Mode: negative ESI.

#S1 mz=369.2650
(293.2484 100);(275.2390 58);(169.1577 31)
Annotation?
The ion is C21H37O5-. Estimated probability 0.93. It comes off at 513 s.
Peak formulas, by exact mass: m/z 275.2390 C19H31O- (loss of C2H6O4); m/z 293.2484 C19H33O2- (loss of C2H4O3)
Ranked candidates for C21H38O5 [M-H]-: 18% CCCCCCC=CC1C(CO)CCC1CCCCCC(O)(O)C(=O)O; 15% CCCCCC(C=CC1CCCC1CCCCCC(O)(O)C(=O)O)CO; 7% CCCCCC(O)CCC1C(OC)CC(=O)C1CCCCCCC(=O)O; 60% other

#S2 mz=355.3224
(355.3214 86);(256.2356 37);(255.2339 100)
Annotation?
The ion is C22H43O3-. Class: Fatty Acyls. Estimated probability 1.00. It comes off at 534 s.
Peak formulas, by exact mass: m/z 255.2339 C16H31O2-; m/z 355.3214 precursor

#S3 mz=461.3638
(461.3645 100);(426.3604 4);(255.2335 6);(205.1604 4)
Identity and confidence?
The ion is C29H49O4-. Estimated probability 0.91. It comes off at 538 s.
Peak formulas, by exact mass: m/z 205.1604 C14H21O-; m/z 255.2335 C16H31O2-; m/z 461.3645 precursor

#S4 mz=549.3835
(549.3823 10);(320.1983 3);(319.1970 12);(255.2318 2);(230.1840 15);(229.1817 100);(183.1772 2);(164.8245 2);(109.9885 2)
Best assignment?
Unassigned. It comes off at 542 s.

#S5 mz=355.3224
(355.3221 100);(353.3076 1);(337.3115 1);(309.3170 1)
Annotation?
The ion is C22H43O3-. Class: Fatty Acyls. Estimated probability 1.00. It comes off at 544 s.
Peak formulas, by exact mass: m/z 309.3170 C21H41O- (loss of CH2O2); m/z 337.3115 C22H41O2- (loss of H2O); m/z 355.3221 precursor

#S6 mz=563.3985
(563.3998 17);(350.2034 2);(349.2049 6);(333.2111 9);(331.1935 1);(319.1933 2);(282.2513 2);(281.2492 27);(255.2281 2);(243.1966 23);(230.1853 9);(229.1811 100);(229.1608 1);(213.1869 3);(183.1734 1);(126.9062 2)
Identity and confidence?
Unknown. It comes off at 551 s.

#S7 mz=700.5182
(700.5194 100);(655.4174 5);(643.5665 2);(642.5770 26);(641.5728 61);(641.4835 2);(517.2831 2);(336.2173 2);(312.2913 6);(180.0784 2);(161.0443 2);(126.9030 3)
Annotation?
No confident match or formula. It comes off at 562 s.

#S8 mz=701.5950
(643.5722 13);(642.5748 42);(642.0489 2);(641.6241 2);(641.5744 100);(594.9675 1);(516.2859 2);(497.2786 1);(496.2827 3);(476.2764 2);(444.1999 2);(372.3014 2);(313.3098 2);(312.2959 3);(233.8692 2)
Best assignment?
No confident match or formula. It comes off at 568 s.

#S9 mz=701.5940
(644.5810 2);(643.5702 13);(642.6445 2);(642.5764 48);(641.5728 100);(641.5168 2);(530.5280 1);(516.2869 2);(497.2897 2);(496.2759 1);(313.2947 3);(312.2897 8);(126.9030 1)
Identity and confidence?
No confident match or formula. It comes off at 572 s.

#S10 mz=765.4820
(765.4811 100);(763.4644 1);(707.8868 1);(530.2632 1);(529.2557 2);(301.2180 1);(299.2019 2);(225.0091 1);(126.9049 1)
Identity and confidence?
sulfoquinovosyldiacylglycerol; SQDG 30:0; C39H74O12S; [M-H]-. It comes off at 575 s.
Peak formulas, by exact mass: m/z 299.2019 C20H27O2-; m/z 301.2180 C20H29O2-; m/z 765.4811 precursor

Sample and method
Source: Asparagopsis taxiformis
Mass spectrometer: Bruker timsTOF
Study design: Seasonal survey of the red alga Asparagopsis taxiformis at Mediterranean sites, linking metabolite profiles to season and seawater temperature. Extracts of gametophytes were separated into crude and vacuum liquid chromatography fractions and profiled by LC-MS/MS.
Time: Spring
Material: gametophyte thalli
Sampling year: 2022
Sample metadata: site: Shikmona; month: 4
Data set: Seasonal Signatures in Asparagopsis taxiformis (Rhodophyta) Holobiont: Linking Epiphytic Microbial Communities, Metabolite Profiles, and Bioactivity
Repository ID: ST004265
